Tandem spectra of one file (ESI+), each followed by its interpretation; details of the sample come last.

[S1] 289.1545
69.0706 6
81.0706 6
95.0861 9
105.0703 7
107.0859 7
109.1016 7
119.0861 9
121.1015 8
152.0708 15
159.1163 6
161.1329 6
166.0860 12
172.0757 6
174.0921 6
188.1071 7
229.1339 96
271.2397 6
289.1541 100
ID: Ion formula probably C16H21N2O3+. (p = 0.85). Retention time: 4.4 min.
Fragment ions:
- m/z 69.0706 C5H9+
- m/z 81.0706 C6H9+
- m/z 95.0861 C7H11+
- m/z 105.0703 C8H9+
- m/z 107.0859 C8H11+
- m/z 109.1016 C8H13+
- m/z 119.0861 C9H11+
- m/z 121.1015 C9H13+
- m/z 152.0708 C8H10NO2+
- m/z 159.1163 C12H15+
- m/z 161.1329 C12H17+
- m/z 166.0860 C9H12NO2+
- m/z 172.0757 C11H10NO+
- m/z 174.0921 C11H12NO+
- m/z 188.1071 C12H14NO+
- m/z 229.1339 C14H17N2O+
- m/z 289.1541 precursor

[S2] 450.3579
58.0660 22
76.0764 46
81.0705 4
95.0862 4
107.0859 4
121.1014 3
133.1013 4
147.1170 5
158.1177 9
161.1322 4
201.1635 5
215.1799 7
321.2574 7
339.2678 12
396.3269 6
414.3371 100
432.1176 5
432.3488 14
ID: Ion formula C27H48NO4+; adduct and structure open. Likely class: Steroids and steroid derivatives. (p = 1.00). Retention time: 4.5 min.
Fragment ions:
- m/z 58.0660 C3H8N+
- m/z 76.0764 C3H10NO+
- m/z 95.0862 C7H11+
- m/z 107.0859 C8H11+
- m/z 133.1013 C10H13+
- m/z 147.1170 C11H15+
- m/z 158.1177 C8H16NO2+
- m/z 161.1322 C12H17+
- m/z 201.1635 C15H21+
- m/z 215.1799 C16H23+
- m/z 321.2574 C24H33+
- m/z 339.2678 C24H35O+
- m/z 396.3269 C27H42NO+
- m/z 414.3371 C27H44NO2+
- m/z 432.3488 C27H46NO3+

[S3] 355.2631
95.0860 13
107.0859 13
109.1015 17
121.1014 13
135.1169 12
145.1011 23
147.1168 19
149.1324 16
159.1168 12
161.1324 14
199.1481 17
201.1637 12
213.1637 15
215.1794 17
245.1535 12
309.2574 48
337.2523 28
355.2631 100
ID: Putatively 12-Ketolithocholic acid (C24H38O4, [M+H-2H2O]+): CC(CCC(=O)O)C1CCC2C3CCC4CC(O)CCC4(C)C3CC(=O)C12C Isomers are not excluded. Retention time: 4.5 min.
Fragment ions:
- m/z 95.0860 C7H11+
- m/z 107.0859 C8H11+
- m/z 109.1015 C8H13+
- m/z 121.1014 C9H13+
- m/z 135.1169 C10H15+
- m/z 145.1011 C11H13+
- m/z 147.1168 C11H15+
- m/z 149.1324 C11H17+
- m/z 159.1168 C12H15+
- m/z 161.1324 C12H17+
- m/z 199.1481 C15H19+
- m/z 201.1637 C15H21+
- m/z 213.1637 C16H21+
- m/z 215.1794 C16H23+
- m/z 245.1535 C16H21O2+
- m/z 309.2574 C23H33+
- m/z 337.2523 C24H33O+
- m/z 355.2631 precursor

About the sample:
Source: Homo sapiens
MS platform: Q Exactive
Material: feces
Time: visit T3
Extract: methanol-water (1:1)
Treatment: anti-inflammatory diet
Clinical group: rheumatoid arthritis
Method: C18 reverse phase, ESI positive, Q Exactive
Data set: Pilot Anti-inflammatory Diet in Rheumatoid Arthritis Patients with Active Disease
